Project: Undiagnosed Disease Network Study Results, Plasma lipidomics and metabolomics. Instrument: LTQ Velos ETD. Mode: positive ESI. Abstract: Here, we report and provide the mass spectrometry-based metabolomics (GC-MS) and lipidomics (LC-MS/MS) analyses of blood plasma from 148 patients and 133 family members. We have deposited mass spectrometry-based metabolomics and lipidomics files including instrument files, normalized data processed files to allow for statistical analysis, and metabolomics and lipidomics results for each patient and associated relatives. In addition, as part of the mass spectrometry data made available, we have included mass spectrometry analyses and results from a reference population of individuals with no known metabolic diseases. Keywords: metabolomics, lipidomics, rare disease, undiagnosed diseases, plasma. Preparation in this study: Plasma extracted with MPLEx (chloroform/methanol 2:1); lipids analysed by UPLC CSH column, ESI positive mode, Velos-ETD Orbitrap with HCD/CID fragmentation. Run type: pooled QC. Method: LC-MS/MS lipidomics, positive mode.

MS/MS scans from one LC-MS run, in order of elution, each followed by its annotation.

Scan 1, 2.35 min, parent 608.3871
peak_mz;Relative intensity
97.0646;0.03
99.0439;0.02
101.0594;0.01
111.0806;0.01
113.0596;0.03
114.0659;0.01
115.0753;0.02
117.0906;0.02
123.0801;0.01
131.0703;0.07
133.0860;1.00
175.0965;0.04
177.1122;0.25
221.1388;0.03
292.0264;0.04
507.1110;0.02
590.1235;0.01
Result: Best structure, with high confidence: HO-PEG13-OH, OCCOCCOCCOCCOCCOCCOCCOCCOCCOCCOCCOCCOCCO (C26H54O14, [M+NH4]+). Likely class: Organooxygen compounds. Estimated probability 0.92.
Peak formulas, by exact mass: 177.1122: C8H17O4+ (*CCOCCOCCOCCO) | 175.0965: C8H15O4+ | 133.0860: C6H13O3+ (*CCOCCOCCO) | 131.0703: C6H11O3+
Chance of each structure for C26H54O14 [M+NH4]+: HO-PEG13-OH, OCCOCCOCCOCCOCCOCCOCCOCCOCCOCCOCCOCCOCCO: 92% | none of these: 8%

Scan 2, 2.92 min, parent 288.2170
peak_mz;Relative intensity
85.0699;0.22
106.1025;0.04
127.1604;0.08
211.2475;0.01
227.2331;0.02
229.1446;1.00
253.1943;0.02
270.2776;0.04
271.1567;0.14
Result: Composition C15H30NO4+; not identified further. Estimated probability 0.96.
Peak formulas, by exact mass: 229.1446: C12H21O4+ (C3H9N lost)

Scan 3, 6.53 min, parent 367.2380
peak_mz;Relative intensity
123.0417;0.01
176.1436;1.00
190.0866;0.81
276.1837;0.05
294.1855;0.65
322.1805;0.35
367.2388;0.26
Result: C23H30N2O2, seen as [M+H]+. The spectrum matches 2-Benzyl-2-dimethylamino-1-(4-morpholinophenyl)-1-butanone, CCC(Cc1ccccc1)(C(=O)c1ccc(N2CCOCC2)cc1)N(C)C (MSI level 2).
Peak formulas, by exact mass: 367.2388: C23H31N2O2+ precursor | 322.1805: C21H24NO2+ (C2H7N lost) | 294.1855: C20H24NO+ (C3H7NO lost) | 190.0866: C11H12NO2+ (*C(=O)c1ccc(N2CCOCC2)cc1) | 176.1436: C12H18N+ (*C(CC)(Cc1ccccc1)N(C)C)

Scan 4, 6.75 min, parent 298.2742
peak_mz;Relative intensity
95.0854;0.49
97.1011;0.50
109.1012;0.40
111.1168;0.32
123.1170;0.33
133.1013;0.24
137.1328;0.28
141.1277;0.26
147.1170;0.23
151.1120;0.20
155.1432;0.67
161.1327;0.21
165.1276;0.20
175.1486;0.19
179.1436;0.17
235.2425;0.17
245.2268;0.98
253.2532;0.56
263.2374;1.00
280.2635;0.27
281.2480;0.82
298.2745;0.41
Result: Composition C18H36NO2+; not identified further. Estimated probability 1.00.
Peak formulas, by exact mass: 298.2745: C18H36NO2+ precursor | 281.2480: C18H33O2+ (NH3 lost) | 280.2635: C18H34NO+ (H2O lost) | 263.2374: C18H31O+ (H2O + NH3 lost) | 253.2532: C17H33O+ (CH3NO lost) | 245.2268: C18H29+ (2 H2O + NH3 lost) | 235.2425: C17H31+ (CH5NO2 lost) | 161.1327: C12H17+ | 155.1432: C10H19O+ | 151.1120: C10H15O+ | 147.1170: C11H15+ | 141.1277: C9H17O+ | 137.1328: C10H17+ | 133.1013: C10H13+ | 123.1170: C9H15+ | 111.1168: C8H15+ | 109.1012: C8H13+ | 97.1011: C7H13+ | 95.0854: C7H11+
Chance of each structure for C18H35NO2 [M+H]+: CCCCCCCCCC(=O)CCCCCCCC(N)=O (in silico): 13% | 10-oxooctadecanamide, CCCCCCCCC(=O)CCCCCCCCC(N)=O: 3% | none of these: 84%

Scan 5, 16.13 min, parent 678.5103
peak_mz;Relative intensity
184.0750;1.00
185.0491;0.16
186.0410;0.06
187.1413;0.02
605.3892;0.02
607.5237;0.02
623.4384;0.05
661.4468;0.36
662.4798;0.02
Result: Fragments are those of a phosphatidylcholine. Mass fits PC 28:0, C36H72NO8P, as [M+H]+.
Peak formulas, by exact mass: 184.0750: C12H10NO+

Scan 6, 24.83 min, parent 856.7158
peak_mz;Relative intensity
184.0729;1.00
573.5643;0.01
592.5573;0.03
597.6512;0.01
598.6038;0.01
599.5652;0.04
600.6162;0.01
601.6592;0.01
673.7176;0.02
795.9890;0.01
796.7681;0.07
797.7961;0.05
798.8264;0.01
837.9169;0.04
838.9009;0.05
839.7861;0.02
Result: ether phosphatidylcholine; PC O-42:2; C50H98NO7P; [M+H]+. Sum composition; the individual chains are not resolved.
Peak formulas, by exact mass: 184.0729: C5H15NO4P+
